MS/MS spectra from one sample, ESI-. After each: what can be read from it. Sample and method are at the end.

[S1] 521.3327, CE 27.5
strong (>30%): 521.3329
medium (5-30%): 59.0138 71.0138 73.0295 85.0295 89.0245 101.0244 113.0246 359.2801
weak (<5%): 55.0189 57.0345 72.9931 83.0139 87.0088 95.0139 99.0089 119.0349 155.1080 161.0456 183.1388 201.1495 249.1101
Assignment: Ion C26H49O10-, likely [M-H]- of C26H50O10; structure open.
Fragment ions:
55.0189 C3H3O-
57.0345 C3H5O-
59.0138 C2H3O2-
71.0138 C3H3O2-
72.9931 C2HO3-
73.0295 C3H5O2-
83.0139 C4H3O2-
85.0295 C4H5O2-
87.0088 C3H3O3-
89.0245 C3H5O3-
95.0139 C5H3O2-
99.0089 C4H3O3-
101.0244 C4H5O3-
113.0246 C5H5O3-
119.0349 C4H7O4-
155.1080 C9H15O2-
161.0456 C6H9O5-
183.1388 C11H19O2-
201.1495 C11H21O3-
521.3329 C26H49O10- (precursor)

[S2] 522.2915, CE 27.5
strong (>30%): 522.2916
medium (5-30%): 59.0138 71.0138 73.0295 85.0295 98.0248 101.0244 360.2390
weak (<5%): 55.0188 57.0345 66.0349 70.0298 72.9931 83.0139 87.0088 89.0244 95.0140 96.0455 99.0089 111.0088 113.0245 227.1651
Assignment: Ion C24H44NO11-, likely [M-H]- of C24H45NO11; structure open.
Fragment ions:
55.0188 C3H3O-
57.0345 C3H5O-
59.0138 C2H3O2-
66.0349 C4H4N-
70.0298 C3H4NO-
71.0138 C3H3O2-
72.9931 C2HO3-
73.0295 C3H5O2-
83.0139 C4H3O2-
85.0295 C4H5O2-
87.0088 C3H3O3-
89.0244 C3H5O3-
95.0140 C5H3O2-
96.0455 C5H6NO-
98.0248 C4H4NO2-
99.0089 C4H3O3-
101.0244 C4H5O3-
111.0088 C5H3O3-
113.0245 C5H5O3-
227.1651 C13H23O3-
522.2916 C24H44NO11- (precursor)

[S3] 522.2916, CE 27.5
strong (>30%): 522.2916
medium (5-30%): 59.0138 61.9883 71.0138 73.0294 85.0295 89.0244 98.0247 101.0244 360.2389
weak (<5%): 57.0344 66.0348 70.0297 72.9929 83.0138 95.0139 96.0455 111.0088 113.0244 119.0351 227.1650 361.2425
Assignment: The ion is C24H44NO11-. Class: Fatty Acyls.
Fragment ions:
57.0344 C3H5O-
59.0138 C2H3O2-
66.0348 C4H4N-
70.0297 C3H4NO-
71.0138 C3H3O2-
72.9929 C2HO3-
73.0294 C3H5O2-
83.0138 C4H3O2-
85.0295 C4H5O2-
89.0244 C3H5O3-
95.0139 C5H3O2-
96.0455 C5H6NO-
98.0247 C4H4NO2-
101.0244 C4H5O3-
111.0088 C5H3O3-
113.0244 C5H5O3-
119.0351 C4H7O4-
227.1650 C13H23O3-
522.2916 C24H44NO11- (precursor)

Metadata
Organism listed for the study: Broussonetia papyrifera
Mass spectrometer: Q Exactive
Title: Reference metabolome of Broussonetia papyrifera, several tissues, redundant spectra removed
